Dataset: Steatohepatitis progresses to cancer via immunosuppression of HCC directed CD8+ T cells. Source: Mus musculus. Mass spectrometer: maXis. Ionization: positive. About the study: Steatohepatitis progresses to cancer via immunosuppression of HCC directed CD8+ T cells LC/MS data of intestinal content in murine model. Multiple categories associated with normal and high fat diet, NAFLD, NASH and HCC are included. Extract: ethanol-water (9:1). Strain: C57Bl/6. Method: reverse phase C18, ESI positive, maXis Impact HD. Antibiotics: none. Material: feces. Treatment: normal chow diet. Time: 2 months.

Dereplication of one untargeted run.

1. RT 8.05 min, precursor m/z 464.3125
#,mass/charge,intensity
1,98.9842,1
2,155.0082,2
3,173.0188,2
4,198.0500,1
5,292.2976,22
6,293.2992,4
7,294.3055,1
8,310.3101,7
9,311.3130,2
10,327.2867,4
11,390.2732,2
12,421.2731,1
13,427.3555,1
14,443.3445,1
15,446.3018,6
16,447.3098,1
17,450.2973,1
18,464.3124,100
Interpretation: C23H47NO6P+; most likely C23H46NO6P as [M+H]+. No structure assigned. Class: Glycerophospholipids.
Ranked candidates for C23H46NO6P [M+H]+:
- CCCCCC=CCC=CCCCCCCCCNCCOP(=O)(O)OCC(O)CO (in silico), p=0.14
- not listed, p=0.86
Fragment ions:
- 98.9842 H4O4P+
- 155.0082 C3H8O5P+
- 173.0188 C3H10O6P+
- 198.0500 C5H13NO5P+
- 292.2976 C20H38N+
- 310.3101 C20H40NO+
- 327.2867 C20H39O3+
- 390.2732 C20H41NO4P+ (C3H6O2 lost)
- 421.2731 C21H42O6P+ (C2H5N lost)
- 446.3018 C23H45NO5P+ (H2O lost)
- 450.2973 C22H45NO6P+ (CH2 lost)
- 464.3124 precursor

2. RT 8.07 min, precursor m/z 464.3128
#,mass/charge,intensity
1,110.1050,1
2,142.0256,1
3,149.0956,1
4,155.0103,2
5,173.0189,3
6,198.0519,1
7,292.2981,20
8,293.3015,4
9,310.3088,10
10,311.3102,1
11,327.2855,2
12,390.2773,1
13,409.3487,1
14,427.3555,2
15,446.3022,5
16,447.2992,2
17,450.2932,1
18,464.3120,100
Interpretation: C23H47NO6P+; most likely C23H46NO6P as [M+H]+. No structure assigned. Class: Glycerophospholipids.
Ranked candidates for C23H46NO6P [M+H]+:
- CCCCCC=CCC=CCCCCCCCCNCCOP(=O)(O)OCC(O)CO (in silico), p=0.14
- not listed, p=0.86
Fragment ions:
- 142.0256 C2H9NO4P+
- 149.0956 C10H13O+
- 155.0103 C3H8O5P+
- 173.0189 C3H10O6P+
- 198.0519 C5H13NO5P+
- 292.2981 C20H38N+
- 310.3088 C20H40NO+
- 327.2855 C20H39O3+
- 390.2773 C20H41NO4P+ (C3H6O2 lost)
- 446.3022 C23H45NO5P+ (H2O lost)
- 450.2932 C22H45NO6P+ (CH2 lost)
- 464.3120 precursor

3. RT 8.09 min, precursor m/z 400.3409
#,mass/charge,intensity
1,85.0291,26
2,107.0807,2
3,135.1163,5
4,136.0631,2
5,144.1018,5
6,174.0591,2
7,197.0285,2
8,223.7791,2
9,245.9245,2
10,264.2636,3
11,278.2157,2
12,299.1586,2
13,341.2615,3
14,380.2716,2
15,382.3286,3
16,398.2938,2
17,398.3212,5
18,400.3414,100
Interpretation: The ion is C23H46NO4+.
Fragment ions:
- 85.0291 C4H5O2+
- 135.1163 C10H15+
- 144.1018 C7H14NO2+
- 382.3286 C23H44NO3+ (H2O lost)
- 400.3414 precursor

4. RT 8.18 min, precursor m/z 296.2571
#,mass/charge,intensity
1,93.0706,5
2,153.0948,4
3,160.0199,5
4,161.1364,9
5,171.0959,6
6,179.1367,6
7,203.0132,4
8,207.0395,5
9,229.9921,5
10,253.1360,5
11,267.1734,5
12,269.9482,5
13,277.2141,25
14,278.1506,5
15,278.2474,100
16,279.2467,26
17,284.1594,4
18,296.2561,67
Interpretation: The ion is C18H34NO2+.
Fragment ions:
- 93.0706 C7H9+
- 278.2474 C18H32NO+ (H2O lost)
- 296.2561 precursor

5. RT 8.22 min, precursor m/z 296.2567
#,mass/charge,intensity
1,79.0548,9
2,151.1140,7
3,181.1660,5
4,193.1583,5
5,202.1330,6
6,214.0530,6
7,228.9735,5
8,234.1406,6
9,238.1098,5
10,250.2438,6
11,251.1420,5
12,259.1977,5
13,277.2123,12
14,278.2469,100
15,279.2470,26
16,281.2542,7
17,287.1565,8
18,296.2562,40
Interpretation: The ion is C18H34NO2+.
Fragment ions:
- 79.0548 C6H7+
- 193.1583 C13H21O+
- 278.2469 C18H32NO+ (H2O lost)
- 296.2562 precursor

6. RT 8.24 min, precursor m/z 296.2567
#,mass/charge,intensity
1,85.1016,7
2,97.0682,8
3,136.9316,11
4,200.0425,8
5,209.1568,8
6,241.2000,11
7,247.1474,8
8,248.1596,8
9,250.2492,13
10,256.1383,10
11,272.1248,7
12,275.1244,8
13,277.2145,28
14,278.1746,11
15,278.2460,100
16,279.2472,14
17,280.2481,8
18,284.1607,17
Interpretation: The ion is C18H34NO2+.
Fragment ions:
- 85.1016 C6H13+
- 250.2492 C17H32N+ (CH2O2 lost)
- 278.2460 C18H32NO+ (H2O lost)

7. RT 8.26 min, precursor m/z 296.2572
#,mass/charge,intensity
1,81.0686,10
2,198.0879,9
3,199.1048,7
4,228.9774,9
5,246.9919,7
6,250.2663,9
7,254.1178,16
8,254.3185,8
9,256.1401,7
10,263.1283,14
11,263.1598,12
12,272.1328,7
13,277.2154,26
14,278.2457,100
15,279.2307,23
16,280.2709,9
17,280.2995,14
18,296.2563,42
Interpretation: The ion is C18H34NO2+.
Fragment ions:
- 81.0686 C6H9+
- 278.2457 C18H32NO+ (H2O lost)
- 279.2307 C18H31O2+ (NH3 lost)
- 296.2563 precursor

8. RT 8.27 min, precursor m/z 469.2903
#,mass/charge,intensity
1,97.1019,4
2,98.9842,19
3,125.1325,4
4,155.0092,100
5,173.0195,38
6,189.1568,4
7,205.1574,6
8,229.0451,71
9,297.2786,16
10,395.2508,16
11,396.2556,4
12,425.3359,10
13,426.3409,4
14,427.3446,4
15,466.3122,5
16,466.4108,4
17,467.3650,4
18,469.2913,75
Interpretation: Lipid LPG O-16:1 (C22H45O8P, [M+H]+); chains and positions are not fixed.
Fragment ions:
- 97.1019 C7H13+
- 98.9842 H4O4P+
- 155.0092 C3H8O5P+
- 173.0195 C3H10O6P+
- 205.1574 C14H21O+
- 229.0451 C6H14O7P+
- 297.2786 C19H37O2+
- 395.2508 C19H40O6P+ (C3H6O2 lost)
- 469.2913 precursor

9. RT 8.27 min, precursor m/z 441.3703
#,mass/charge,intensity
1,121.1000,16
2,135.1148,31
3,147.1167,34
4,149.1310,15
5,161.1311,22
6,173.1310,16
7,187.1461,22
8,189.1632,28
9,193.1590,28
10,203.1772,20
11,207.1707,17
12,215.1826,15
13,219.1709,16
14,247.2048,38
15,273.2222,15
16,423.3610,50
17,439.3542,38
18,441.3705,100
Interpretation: The ion is C30H49O2+.
Fragment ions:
- 121.1000 C9H13+
- 135.1148 C10H15+
- 147.1167 C11H15+
- 149.1310 C11H17+
- 161.1311 C12H17+
- 173.1310 C13H17+
- 187.1461 C14H19+
- 189.1632 C14H21+
- 193.1590 C13H21O+
- 203.1772 C15H23+
- 247.2048 C17H27O+
- 273.2222 C19H29O+
- 423.3610 C30H47O+ (H2O lost)
- 441.3705 precursor

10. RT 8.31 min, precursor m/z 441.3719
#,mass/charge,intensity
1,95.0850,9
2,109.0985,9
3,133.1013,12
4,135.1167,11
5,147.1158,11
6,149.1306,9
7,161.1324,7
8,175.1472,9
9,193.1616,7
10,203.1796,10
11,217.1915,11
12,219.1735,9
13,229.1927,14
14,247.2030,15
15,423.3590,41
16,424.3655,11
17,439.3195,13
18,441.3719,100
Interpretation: The ion is C30H49O2+. Class: Prenol lipids.
Fragment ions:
- 95.0850 C7H11+
- 133.1013 C10H13+
- 135.1167 C10H15+
- 147.1158 C11H15+
- 149.1306 C11H17+
- 161.1324 C12H17+
- 175.1472 C13H19+
- 203.1796 C15H23+
- 219.1735 C15H23O+
- 229.1927 C17H25+
- 247.2030 C17H27O+
- 423.3590 C30H47O+ (H2O lost)
- 441.3719 precursor

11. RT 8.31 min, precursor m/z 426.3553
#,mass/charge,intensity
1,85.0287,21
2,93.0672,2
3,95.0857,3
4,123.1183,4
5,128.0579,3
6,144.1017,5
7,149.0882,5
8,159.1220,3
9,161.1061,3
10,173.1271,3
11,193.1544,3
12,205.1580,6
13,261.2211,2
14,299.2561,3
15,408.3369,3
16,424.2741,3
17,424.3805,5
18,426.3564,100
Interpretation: Fragments are those of a acylcarnitine. Mass fits CAR 18:1, C25H47NO4, as [M+H]+.
Fragment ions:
- 85.0287 C4H5O2+
- 95.0857 C7H11+
- 144.1017 C7H14NO2+
- 205.1580 C14H21O+
- 299.2561 C18H35O3+
- 426.3564 precursor

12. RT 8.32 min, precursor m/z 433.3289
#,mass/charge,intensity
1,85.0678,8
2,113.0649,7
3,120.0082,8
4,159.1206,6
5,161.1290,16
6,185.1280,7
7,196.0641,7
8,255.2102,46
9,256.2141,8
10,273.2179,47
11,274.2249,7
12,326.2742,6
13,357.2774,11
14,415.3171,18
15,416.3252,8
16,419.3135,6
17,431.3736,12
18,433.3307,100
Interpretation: The ion is C27H45O4+.
Ranked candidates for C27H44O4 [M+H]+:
- CC1COC(C2(O)OC3CC4C5CCC6CC(O)CCC6(C)C5CCC4(C)C3C2C)C1, p=0.15
- CC1COC2(OC3CC4C5CCC6CC(O)CCC6(C)C5CCC4(C)C3C2C)C1CO, p=0.09
- CC1COC2(OC3CC4C5CCC6CC(O)CCC6(C)C5CCC4(C)C3C2C)C(O)C1, p=0.08
- Barbourgenin, CC1C2C(CC3C4CCC5CC(O)CCC5(C)C4CCC32C)OC12CCC(CO)CO2, p=0.07
- not listed, p=0.61
Fragment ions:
- 255.2102 C19H27+
- 273.2179 C19H29O+
- 357.2774 C24H37O2+ (C3H8O2 lost)
- 415.3171 C27H43O3+ (H2O lost)
- 419.3135 C26H43O4+ (CH2 lost)
- 433.3307 precursor

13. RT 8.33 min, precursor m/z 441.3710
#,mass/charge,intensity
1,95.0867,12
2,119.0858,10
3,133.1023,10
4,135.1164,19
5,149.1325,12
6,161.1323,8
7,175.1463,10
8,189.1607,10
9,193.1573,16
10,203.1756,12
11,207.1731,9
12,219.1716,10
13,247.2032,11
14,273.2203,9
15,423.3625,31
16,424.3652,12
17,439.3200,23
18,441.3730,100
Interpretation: The ion is C30H49O2+.
Fragment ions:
- 119.0858 C9H11+
- 135.1164 C10H15+
- 149.1325 C11H17+
- 161.1323 C12H17+
- 175.1463 C13H19+
- 193.1573 C13H21O+
- 207.1731 C14H23O+
- 219.1716 C15H23O+
- 247.2032 C17H27O+
- 273.2203 C19H29O+
- 423.3625 C30H47O+ (H2O lost)
- 441.3730 precursor

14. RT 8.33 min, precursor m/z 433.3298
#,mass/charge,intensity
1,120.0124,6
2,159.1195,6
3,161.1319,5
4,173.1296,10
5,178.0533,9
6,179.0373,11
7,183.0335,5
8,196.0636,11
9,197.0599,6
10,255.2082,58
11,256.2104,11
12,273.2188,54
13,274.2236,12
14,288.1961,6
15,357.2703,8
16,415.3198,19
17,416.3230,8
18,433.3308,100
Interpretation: The ion is C27H45O4+.
Ranked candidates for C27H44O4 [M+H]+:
- CC1COC(C2(O)OC3CC4C5CCC6CC(O)CCC6(C)C5CCC4(C)C3C2C)C1, p=0.14
- CC1COC2(OC3CC4C5CCC6CC(O)CCC6(C)C5CCC4(C)C3C2C)C(O)C1, p=0.06
- CC1COC2(OC3CC4C5CCC6CC(O)CCC6(C)C5CCC4(C)C3C2C)C1CO, p=0.05
- Barbourgenin, CC1C2C(CC3C4CCC5CC(O)CCC5(C)C4CCC32C)OC12CCC(CO)CO2, p=0.05
- not listed, p=0.70
Fragment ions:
- 161.1319 C12H17+
- 255.2082 C19H27+
- 273.2188 C19H29O+
- 415.3198 C27H43O3+ (H2O lost)
- 433.3308 precursor

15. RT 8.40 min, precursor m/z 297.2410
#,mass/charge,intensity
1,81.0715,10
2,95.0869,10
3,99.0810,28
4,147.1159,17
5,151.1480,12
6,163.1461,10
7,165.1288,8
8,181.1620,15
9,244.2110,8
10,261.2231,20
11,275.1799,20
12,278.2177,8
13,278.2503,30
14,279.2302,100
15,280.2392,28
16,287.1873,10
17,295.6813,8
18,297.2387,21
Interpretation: The ion is C18H33O3+.
Fragment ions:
- 99.0810 C6H11O+
- 147.1159 C11H15+
- 151.1480 C11H19+
- 163.1461 C12H19+
- 279.2302 C18H31O2+ (H2O lost)
- 297.2387 precursor

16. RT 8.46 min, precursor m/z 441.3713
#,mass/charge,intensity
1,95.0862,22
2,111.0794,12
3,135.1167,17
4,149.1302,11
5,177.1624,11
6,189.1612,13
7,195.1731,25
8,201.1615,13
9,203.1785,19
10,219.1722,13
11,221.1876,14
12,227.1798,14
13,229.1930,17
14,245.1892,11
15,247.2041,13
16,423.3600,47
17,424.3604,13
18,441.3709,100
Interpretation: The ion is C30H49O2+. Class: Prenol lipids.
Fragment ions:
- 95.0862 C7H11+
- 111.0794 C7H11O+
- 135.1167 C10H15+
- 149.1302 C11H17+
- 177.1624 C13H21+
- 189.1612 C14H21+
- 195.1731 C13H23O+
- 201.1615 C15H21+
- 203.1785 C15H23+
- 219.1722 C15H23O+
- 221.1876 C15H25O+
- 227.1798 C17H23+
- 229.1930 C17H25+
- 245.1892 C17H25O+
- 247.2041 C17H27O+
- 423.3600 C30H47O+ (H2O lost)
- 441.3709 precursor

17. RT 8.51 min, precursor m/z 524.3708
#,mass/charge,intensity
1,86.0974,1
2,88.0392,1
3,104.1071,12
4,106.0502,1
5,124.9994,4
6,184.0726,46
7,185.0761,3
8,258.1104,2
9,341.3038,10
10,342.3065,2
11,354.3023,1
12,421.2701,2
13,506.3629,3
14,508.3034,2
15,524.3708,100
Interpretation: Level 3: LPC 18:0 | C26H54NO7P | [M+H]+.
Fragment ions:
- 104.1071 C5H14NO+
- 124.9994 C2H6O4P+
- 184.0726 C5H15NO4P+
- 341.3038 C21H41O3+
- 506.3629 C26H53NO6P+ (H2O lost)
- 524.3708 precursor

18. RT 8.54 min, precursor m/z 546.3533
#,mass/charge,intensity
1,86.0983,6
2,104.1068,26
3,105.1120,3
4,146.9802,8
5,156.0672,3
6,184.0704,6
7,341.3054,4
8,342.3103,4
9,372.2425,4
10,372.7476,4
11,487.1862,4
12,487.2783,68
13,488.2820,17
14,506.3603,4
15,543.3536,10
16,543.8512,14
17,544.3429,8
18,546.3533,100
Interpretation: [M+Na]+ of C26H54NO7P. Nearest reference: LPC 18:0; the fit is partial.
Fragment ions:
- 104.1068 C5H14NO+
- 146.9802 C2H5NaO4P+
- 341.3054 C21H41O3+
- 487.2783 C23H45NaO7P+ (C3H9N lost)
- 546.3533 precursor

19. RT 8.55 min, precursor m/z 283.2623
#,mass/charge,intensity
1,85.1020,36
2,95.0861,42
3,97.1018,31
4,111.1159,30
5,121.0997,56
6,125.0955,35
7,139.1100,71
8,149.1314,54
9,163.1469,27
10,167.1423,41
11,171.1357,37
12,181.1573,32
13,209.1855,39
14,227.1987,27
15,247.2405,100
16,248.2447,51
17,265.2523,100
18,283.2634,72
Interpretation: The ion is C18H35O2+. Class: Fatty Acyls.
Fragment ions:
- 85.1020 C6H13+
- 95.0861 C7H11+
- 97.1018 C7H13+
- 111.1159 C8H15+
- 121.0997 C9H13+
- 125.0955 C8H13O+
- 139.1100 C9H15O+
- 149.1314 C11H17+
- 167.1423 C11H19O+
- 171.1357 C10H19O2+
- 181.1573 C12H21O+
- 227.1987 C14H27O2+ (C4H8 lost)
- 247.2405 C18H31+ (2 H2O lost)
- 265.2523 C18H33O+ (H2O lost)
- 283.2634 precursor

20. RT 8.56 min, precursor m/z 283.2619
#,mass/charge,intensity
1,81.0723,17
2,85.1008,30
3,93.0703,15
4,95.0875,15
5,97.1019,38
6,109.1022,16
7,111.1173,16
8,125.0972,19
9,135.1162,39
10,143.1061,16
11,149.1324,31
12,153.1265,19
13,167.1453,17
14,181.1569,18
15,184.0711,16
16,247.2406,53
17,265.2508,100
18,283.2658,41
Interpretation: The ion is C18H35O2+.
Fragment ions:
- 85.1008 C6H13+
- 93.0703 C7H9+
- 97.1019 C7H13+
- 109.1022 C8H13+
- 111.1173 C8H15+
- 135.1162 C10H15+
- 143.1061 C8H15O2+
- 149.1324 C11H17+
- 153.1265 C10H17O+
- 181.1569 C12H21O+
- 247.2406 C18H31+ (2 H2O lost)
- 265.2508 C18H33O+ (H2O lost)

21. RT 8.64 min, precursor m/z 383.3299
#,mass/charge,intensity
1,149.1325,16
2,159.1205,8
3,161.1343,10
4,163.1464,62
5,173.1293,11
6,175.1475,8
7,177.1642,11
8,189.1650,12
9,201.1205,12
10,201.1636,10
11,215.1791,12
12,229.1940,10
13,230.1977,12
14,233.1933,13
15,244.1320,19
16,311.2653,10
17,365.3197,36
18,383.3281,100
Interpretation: The ion is C27H43O+.
Fragment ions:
- 149.1325 C11H17+
- 163.1464 C12H19+
- 175.1475 C13H19+
- 177.1642 C13H21+
- 201.1636 C15H21+
- 215.1791 C16H23+
- 229.1940 C17H25+
- 365.3197 C27H41+ (H2O lost)

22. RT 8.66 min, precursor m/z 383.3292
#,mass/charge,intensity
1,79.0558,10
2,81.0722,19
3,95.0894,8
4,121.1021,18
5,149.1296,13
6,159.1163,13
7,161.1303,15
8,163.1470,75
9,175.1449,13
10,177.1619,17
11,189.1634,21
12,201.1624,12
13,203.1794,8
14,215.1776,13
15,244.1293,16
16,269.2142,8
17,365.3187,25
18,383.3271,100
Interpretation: The ion is C27H43O+.
Fragment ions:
- 121.1021 C9H13+
- 159.1163 C12H15+
- 161.1303 C12H17+
- 163.1470 C12H19+
- 177.1619 C13H21+
- 189.1634 C14H21+
- 201.1624 C15H21+
- 203.1794 C15H23+
- 215.1776 C16H23+
- 365.3187 C27H41+ (H2O lost)
- 383.3271 precursor

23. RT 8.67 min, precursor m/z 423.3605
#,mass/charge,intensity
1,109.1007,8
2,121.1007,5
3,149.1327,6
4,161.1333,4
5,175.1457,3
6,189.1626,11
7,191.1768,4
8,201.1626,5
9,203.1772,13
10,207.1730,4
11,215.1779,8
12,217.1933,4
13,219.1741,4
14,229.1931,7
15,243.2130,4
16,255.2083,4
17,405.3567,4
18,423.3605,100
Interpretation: The ion is C30H47O+.
Ranked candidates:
- soyasapogenol B, CC1(C)CC(O)C2(C)CCC3(C)C(=CCC4C5(C)CCC(O)C(C)(CO)C5CCC43C)C2C1 as [M+H-2H2O]+, p=0.16
- betulone, C=C(C)C1CCC2(CO)CCC3(C)C(CCC4C5(C)CCC(=O)C(C)(C)C5CCC43C)C12 as [M+H-H2O]+, p=0.04
- Soyaspongenol C, CC1(C)C=CC2(C)CCC3(C)C(=CCC4C5(C)CCC(O)C(C)(CO)C5CCC43C)C2C1 as [M+H-H2O]+, p=0.04
- not listed, p=0.76
Fragment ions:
- 109.1007 C8H13+
- 121.1007 C9H13+
- 149.1327 C11H17+
- 175.1457 C13H19+
- 189.1626 C14H21+
- 191.1768 C14H23+
- 201.1626 C15H21+
- 203.1772 C15H23+
- 207.1730 C14H23O+
- 215.1779 C16H23+
- 217.1933 C16H25+
- 219.1741 C15H23O+
- 229.1931 C17H25+
- 255.2083 C19H27+
- 423.3605 precursor

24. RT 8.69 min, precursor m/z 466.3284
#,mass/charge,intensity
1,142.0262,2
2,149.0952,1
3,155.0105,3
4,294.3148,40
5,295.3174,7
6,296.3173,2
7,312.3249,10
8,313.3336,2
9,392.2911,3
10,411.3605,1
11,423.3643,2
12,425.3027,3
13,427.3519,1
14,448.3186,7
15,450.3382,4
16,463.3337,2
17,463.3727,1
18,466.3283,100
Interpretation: C23H49NO6P+; most likely C23H48NO6P as [M+H]+. No structure assigned. Class: Glycerophospholipids.
Ranked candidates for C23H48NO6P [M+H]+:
- CCCCCCCCC=CCCCCCCCCNCCOP(=O)(O)OCC(O)CO (in silico), p=0.09
- not listed, p=0.91
Fragment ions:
- 142.0262 C2H9NO4P+
- 294.3148 C20H40N+
- 312.3249 C20H42NO+
- 392.2911 C20H43NO4P+ (C3H6O2 lost)
- 425.3027 C21H46O6P+ (C2H3N lost)
- 448.3186 C23H47NO5P+ (H2O lost)
- 466.3283 precursor

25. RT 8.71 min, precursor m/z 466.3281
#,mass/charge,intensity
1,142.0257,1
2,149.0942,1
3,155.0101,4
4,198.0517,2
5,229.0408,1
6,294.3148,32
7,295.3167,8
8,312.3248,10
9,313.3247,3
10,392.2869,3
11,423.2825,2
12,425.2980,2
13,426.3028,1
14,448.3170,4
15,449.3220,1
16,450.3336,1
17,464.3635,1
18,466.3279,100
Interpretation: C23H49NO6P+; most likely C23H48NO6P as [M+H]+. No structure assigned. Class: Glycerophospholipids.
Ranked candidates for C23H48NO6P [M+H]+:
- CCCCCCCCC=CCCCCCCCCNCCOP(=O)(O)OCC(O)CO (in silico), p=0.09
- not listed, p=0.91
Fragment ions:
- 155.0101 C3H8O5P+
- 198.0517 C5H13NO5P+
- 294.3148 C20H40N+
- 312.3248 C20H42NO+
- 392.2869 C20H43NO4P+ (C3H6O2 lost)
- 423.2825 C21H44O6P+ (C2H5N lost)
- 425.2980 C21H46O6P+ (C2H3N lost)
- 448.3170 C23H47NO5P+ (H2O lost)
- 466.3279 precursor

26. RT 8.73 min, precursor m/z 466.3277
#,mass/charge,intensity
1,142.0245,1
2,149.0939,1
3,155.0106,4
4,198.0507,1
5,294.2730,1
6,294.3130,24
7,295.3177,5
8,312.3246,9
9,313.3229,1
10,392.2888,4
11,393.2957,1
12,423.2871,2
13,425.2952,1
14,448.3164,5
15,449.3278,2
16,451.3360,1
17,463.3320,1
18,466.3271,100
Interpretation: C23H49NO6P+; most likely C23H48NO6P as [M+H]+. No structure assigned. Class: Glycerophospholipids.
Ranked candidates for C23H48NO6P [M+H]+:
- CCCCCCCCC=CCCCCCCCCNCCOP(=O)(O)OCC(O)CO (in silico), p=0.09
- not listed, p=0.91
Fragment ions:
- 142.0245 C2H9NO4P+
- 198.0507 C5H13NO5P+
- 294.3130 C20H40N+
- 312.3246 C20H42NO+
- 392.2888 C20H43NO4P+ (C3H6O2 lost)
- 423.2871 C21H44O6P+ (C2H5N lost)
- 448.3164 C23H47NO5P+ (H2O lost)
- 466.3271 precursor

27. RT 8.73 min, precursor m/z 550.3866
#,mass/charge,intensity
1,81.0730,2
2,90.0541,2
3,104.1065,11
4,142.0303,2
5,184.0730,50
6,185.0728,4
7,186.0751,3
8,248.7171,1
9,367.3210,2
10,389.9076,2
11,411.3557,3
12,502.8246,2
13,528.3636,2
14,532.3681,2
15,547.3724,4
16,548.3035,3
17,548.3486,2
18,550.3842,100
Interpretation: Level 3: LPC 20:1 | C28H56NO7P | [M+H]+.
Fragment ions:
- 104.1065 C5H14NO+
- 367.3210 C23H43O3+
- 550.3842 precursor

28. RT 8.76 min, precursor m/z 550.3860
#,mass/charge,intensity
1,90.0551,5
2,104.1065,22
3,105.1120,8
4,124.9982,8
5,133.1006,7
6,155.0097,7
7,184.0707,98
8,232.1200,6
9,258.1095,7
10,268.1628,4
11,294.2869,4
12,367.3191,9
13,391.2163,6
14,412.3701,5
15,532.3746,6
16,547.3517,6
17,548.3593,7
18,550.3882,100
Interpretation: Lipid: LPC 20:1 (C28H56NO7P, [M+H]+).
Fragment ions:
- 90.0551 C3H8NO2+
- 104.1065 C5H14NO+
- 124.9982 C2H6O4P+
- 133.1006 C10H13+
- 155.0097 C3H8O5P+
- 184.0707 C5H15NO4P+
- 367.3191 C23H43O3+
- 532.3746 C28H55NO6P+ (H2O lost)
- 550.3882 precursor

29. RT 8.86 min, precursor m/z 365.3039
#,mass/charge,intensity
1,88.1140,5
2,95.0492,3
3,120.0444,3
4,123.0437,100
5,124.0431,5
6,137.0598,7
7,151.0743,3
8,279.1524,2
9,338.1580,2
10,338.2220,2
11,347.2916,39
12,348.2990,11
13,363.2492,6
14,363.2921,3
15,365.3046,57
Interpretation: C23H41O3+; most likely C23H40O3 as [M+H]+. No structure assigned.
Ranked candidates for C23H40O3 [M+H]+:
- 5-[(2R)-2-hydroxyheptadecyl]benzene-1,3-diol, CCCCCCCCCCCCCCCC(O)Cc1cc(O)cc(O)c1, p=0.04
- Hansfordiol A, CC(O)CCCCCCCCCCCCCCCc1cc(O)cc(O)c1, p=0.03
- Hansfordiol C, CCC(O)CCCCCCCCCCCCCCc1cc(O)cc(O)c1, p=0.03
- not listed, p=0.90
Fragment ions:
- 123.0437 C7H7O2+
- 137.0598 C8H9O2+
- 347.2916 C23H39O2+ (H2O lost)
- 365.3046 precursor
